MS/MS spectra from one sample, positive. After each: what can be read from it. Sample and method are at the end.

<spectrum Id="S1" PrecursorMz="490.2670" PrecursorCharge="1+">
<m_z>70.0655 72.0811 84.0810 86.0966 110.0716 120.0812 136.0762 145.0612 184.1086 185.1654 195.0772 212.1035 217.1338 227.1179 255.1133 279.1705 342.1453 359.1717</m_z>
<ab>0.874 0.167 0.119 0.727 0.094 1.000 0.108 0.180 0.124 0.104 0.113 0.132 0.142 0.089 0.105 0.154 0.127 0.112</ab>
<ion>"C4H8N+" "C4H10N+" "C5H10N+" "C5H12N+" "C5H8N3+" "C8H10N+" "C8H10NO+" "C5H9N2O3+" "C8H14N3O2+" "C10H21N2O+" "C9H11N2O3+" "C9H14N3O3+" "C13H17N2O+" "C14H15N2O+" "C15H15N2O2+" "C15H23N2O3+" "C18H20N3O4+" "C18H23N4O4+"</ion>
</spectrum>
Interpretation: C24H36N5O6+; most likely C24H35N5O6 as [M+H]+. No structure assigned. RT = 2.6 min.
Possible structures for C24H35N5O6 [M+H]+ (probability): 0.08 CC(C)CC(NC(=O)C(Cc1ccccc1)NC(=O)C1CCCN1C(=O)C(N)CC(N)=O)C(=O)O (in silico); 0.06 CCC(C)C(NC(=O)C(Cc1ccccc1)NC(=O)C1CCCN1C(=O)C(N)CC(N)=O)C(=O)O (in silico); 0.86 other

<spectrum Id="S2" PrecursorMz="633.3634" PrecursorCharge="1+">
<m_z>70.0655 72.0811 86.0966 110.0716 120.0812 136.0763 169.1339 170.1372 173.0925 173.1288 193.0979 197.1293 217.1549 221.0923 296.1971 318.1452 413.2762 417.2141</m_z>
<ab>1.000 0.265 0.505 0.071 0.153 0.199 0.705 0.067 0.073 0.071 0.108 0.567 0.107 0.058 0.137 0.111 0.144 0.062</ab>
<ion>"C4H8N+" "C4H10N+" "C5H12N+" "C5H8N3+" "C8H10N+" "C8H10NO+" "C9H17N2O+" "" "C7H13N2O3+" "C8H17N2O2+" "C10H13N2O2+" "C10H17N2O2+" "C10H21N2O3+" "C11H13N2O3+" "C15H26N3O3+" "C16H20N3O4+" "C20H37N4O5+" "C21H29N4O5+"</ion>
</spectrum>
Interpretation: C31H49N6O8+; most likely C31H48N6O8 as [M+H]+. No structure assigned. Likely class: Polypeptides. RT = 2.6 min.
Possible structures for C31H48N6O8 [M+H]+ (probability): 0.22 CC(C)C(NC(=O)C(NC(=O)C(NC(=O)C1CCCN1C(=O)C(Cc1ccc(O)cc1)NC(=O)CN)C(C)C)C(C)C)C(=O)O (in silico); 0.78 other

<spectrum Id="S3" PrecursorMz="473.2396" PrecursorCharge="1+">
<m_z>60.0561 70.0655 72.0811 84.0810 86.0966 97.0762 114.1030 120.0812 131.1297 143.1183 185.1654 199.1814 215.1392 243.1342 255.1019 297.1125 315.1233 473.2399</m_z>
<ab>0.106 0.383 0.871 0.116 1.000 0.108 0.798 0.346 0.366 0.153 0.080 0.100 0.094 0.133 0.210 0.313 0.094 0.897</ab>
<ion>"" "C4H8N+" "C4H10N+" "C5H10N+" "C5H12N+" "C5H9N2+" "C5H12N3+" "C8H10N+" "C5H15N4+" "C7H15N2O+" "C10H21N2O+" "C11H23N2O+" "C10H19N2O3+" "C11H19N2O4+" "C16H15O3+" "C18H17O4+" "C18H19O5+" "C24H33N4O6+ (precursor)"</ion>
</spectrum>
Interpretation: The ion is C24H33N4O6+. This ion alone may not settle the call. RT = 2.6 min

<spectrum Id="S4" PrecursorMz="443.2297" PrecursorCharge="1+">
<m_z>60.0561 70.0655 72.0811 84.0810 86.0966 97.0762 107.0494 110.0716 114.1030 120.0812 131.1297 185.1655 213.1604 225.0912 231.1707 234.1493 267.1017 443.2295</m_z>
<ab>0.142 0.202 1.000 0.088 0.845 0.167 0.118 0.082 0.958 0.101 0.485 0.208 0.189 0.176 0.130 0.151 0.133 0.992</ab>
<ion>"" "C4H8N+" "C4H10N+" "C5H10N+" "C5H12N+" "C5H9N2+" "C7H7O+" "C5H8N3+" "C5H12N3+" "C8H10N+" "C5H15N4+" "C10H21N2O+" "C11H21N2O2+" "C15H13O2+" "C11H23N2O3+" "C14H20NO2+" "C17H15O3+" "C23H31N4O5+ (precursor)"</ion>
</spectrum>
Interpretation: C23H31N4O5+; most likely C23H30N4O5 as [M+H]+. No structure assigned. RT = 2.6 min

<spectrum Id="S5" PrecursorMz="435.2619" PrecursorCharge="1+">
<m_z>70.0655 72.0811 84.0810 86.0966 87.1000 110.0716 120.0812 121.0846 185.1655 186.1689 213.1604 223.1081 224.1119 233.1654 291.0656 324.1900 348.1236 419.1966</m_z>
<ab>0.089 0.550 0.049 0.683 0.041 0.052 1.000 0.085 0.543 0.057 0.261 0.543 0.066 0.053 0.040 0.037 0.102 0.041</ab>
<ion>"C4H8N+" "C4H10N+" "C5H10N+" "C5H12N+" "" "C5H8N3+" "C8H10N+" "" "C10H21N2O+" "" "C11H21N2O2+" "C11H15N2O3+" "" "C14H21N2O+" "" "" "" ""</ion>
</spectrum>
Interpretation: C22H35N4O5+; most likely C22H34N4O5 as [M+H]+. No structure assigned. Likely class: Polypeptides. RT = 2.5 min.
Possible structures for C22H34N4O5 [M+H]+ (probability): 0.12 CC(C)CC(NC(=O)C(N)C(C)C)C(=O)NC(Cc1ccccc1)C(=O)NCC(=O)O (in silico); 0.03 CCC(C)C(NC(=O)C(N)C(C)C)C(=O)NC(Cc1ccccc1)C(=O)NCC(=O)O (in silico); 0.85 other

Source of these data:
Organism or sample type: Mus musculus
Acquired on: Q-Exactive
Study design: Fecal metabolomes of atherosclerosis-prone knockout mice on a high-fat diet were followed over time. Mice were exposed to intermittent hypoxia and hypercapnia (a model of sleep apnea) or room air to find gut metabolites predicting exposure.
Material: feces
Title: assorted dataset
